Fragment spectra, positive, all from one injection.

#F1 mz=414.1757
mz 57.0706; height 11.1; ion C4H9+
mz 74.0970; height 100.0
mz 111.0434; height 5.0; ion C6H7O2+
mz 147.0810; height 4.8; ion C10H11O+
mz 167.0520; height 4.6
mz 173.8985; height 5.3
mz 215.1094; height 5.7
mz 223.1939; height 5.4
mz 269.1180; height 5.4; ion C17H17O3+ loss of C2H11NO6
mz 291.1218; height 7.9
mz 303.3458; height 5.2
mz 333.1327; height 6.1
mz 361.1271; height 7.0
mz 379.1394; height 8.5; ion C19H23O8+ loss of H2O + NH3
What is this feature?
Composition C19H28NO9+; not identified further. It comes off at 3.5 min.

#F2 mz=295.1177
mz 59.0498; height 28.3; ion C3H7O+
mz 81.0706; height 3.6
mz 103.0393; height 100.0; ion C4H7O3+ loss of C11H12O3
mz 117.0548; height 5.9; ion C5H9O3+ loss of C10H10O3
mz 147.0803; height 3.7
mz 161.0960; height 5.5; ion C11H13O+ loss of C4H6O5
mz 175.1116; height 5.1; ion C12H15O+ loss of C3H4O5
mz 187.1119; height 3.7
mz 189.0911; height 6.1; ion C12H13O2+ loss of C3H6O4
mz 203.1063; height 6.4; ion C13H15O2+ loss of C2H4O4
mz 218.2777; height 10.9
mz 231.1016; height 6.5; ion C14H15O3+ loss of CH2O2 + H2O
mz 249.1127; height 5.0; ion C14H17O4+ loss of CH2O2
mz 295.1184; height 5.7; ion C15H19O6+ precursor
Which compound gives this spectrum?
C15H19O6+; most likely C15H18O6 as [M+H]+. No structure assigned. It comes off at 3.5 min.

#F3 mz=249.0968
mz 105.0186; height 9.4; ion C3H5O4+ loss of C7H12O3
mz 107.0858; height 6.1; ion C8H11+ loss of C2H6O7
mz 115.0392; height 9.5; ion C5H7O3+ loss of C5H10O4
mz 115.0755; height 6.9; ion C6H11O2+ loss of C4H6O5
mz 119.0859; height 7.4; ion C9H11+ loss of CH6O7
mz 129.0184; height 19.5; ion C5H5O4+ loss of C5H12O3
mz 133.0496; height 33.7; ion C5H9O4+ loss of C5H8O3
mz 133.1013; height 6.3
mz 139.0023; height 6.2
mz 157.0495; height 100.0; ion C7H9O4+ loss of C3H8O3
mz 161.0961; height 8.3
mz 175.1116; height 9.1
mz 189.0914; height 8.6
mz 203.1070; height 14.1
Annotation?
C10H17O7+; most likely C10H16O7 as [M+H]+. No structure assigned. It comes off at 3.7 min.

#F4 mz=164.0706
mz 55.9350; height 5.8
mz 81.9456; height 4.2
mz 91.0545; height 3.7
mz 108.0811; height 3.7
mz 117.9662; height 2.7
mz 119.0489; height 3.5
mz 136.0757; height 100.0; ion C8H10NO+ loss of CO
mz 139.9824; height 3.2
mz 140.0702; height 4.4
mz 140.9823; height 11.1
mz 146.0600; height 8.4; ion C9H8NO+ loss of H2O
mz 147.0438; height 5.9; ion C9H7O2+ loss of NH3
mz 149.0468; height 5.3
mz 164.0705; height 81.9; ion C9H10NO2+ precursor
Annotation?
Composition C9H10NO2+; not identified further. It comes off at 3.7 min.

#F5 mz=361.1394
mz 143.0816; height 9.1; ion C6H11N2O2+
mz 199.1252; height 11.9
mz 200.0943; height 10.0
mz 219.2677; height 8.4
mz 227.1194; height 14.9
mz 255.1130; height 45.5; ion C15H15N2O2+ loss of C3H6O4
mz 273.1234; height 100.0; ion C15H17N2O3+ loss of C3H4O3
mz 283.1073; height 36.7; ion C16H15N2O3+ loss of C2H6O3
mz 289.1619; height 10.9
mz 301.1183; height 54.3; ion C16H17N2O4+ loss of C2H4O2
mz 315.1287; height 7.1
mz 333.1430; height 11.3
mz 343.1244; height 7.8
mz 361.1386; height 15.9; ion C18H21N2O6+ precursor
Annotation?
C18H21N2O6+; most likely C18H20N2O6 as [M+H]+. No structure assigned. It comes off at 3.8 min.
Structure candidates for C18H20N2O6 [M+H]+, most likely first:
- CC1=C(CCC(=O)O)C(=Cc2[nH]c(C=O)c(C)c2CCC(=O)O)NC1=O (in silico) 0.09
- Cc1c(-c2[nH]c(C=O)c(CCC(=O)O)c2C)[nH]c(C=O)c1CCC(=O)O (in silico) 0.03
- Cc1c(C=O)[nH]c(-c2[nH]c(C=O)c(C)c2CCC(=O)O)c1CCC(=O)O (in silico) 0.03
- not listed 0.85

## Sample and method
Source given for the study: environmental samples
MS platform: Q Exactive HF
Preparation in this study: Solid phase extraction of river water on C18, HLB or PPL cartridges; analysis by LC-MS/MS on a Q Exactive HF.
Material: river water dissolved organic matter
Extract: PPL solid phase extraction
Project: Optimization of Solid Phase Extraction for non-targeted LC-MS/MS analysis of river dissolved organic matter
Tags: DOM, River, Non-targeted metabolomics, SPE, LC-MS/MS
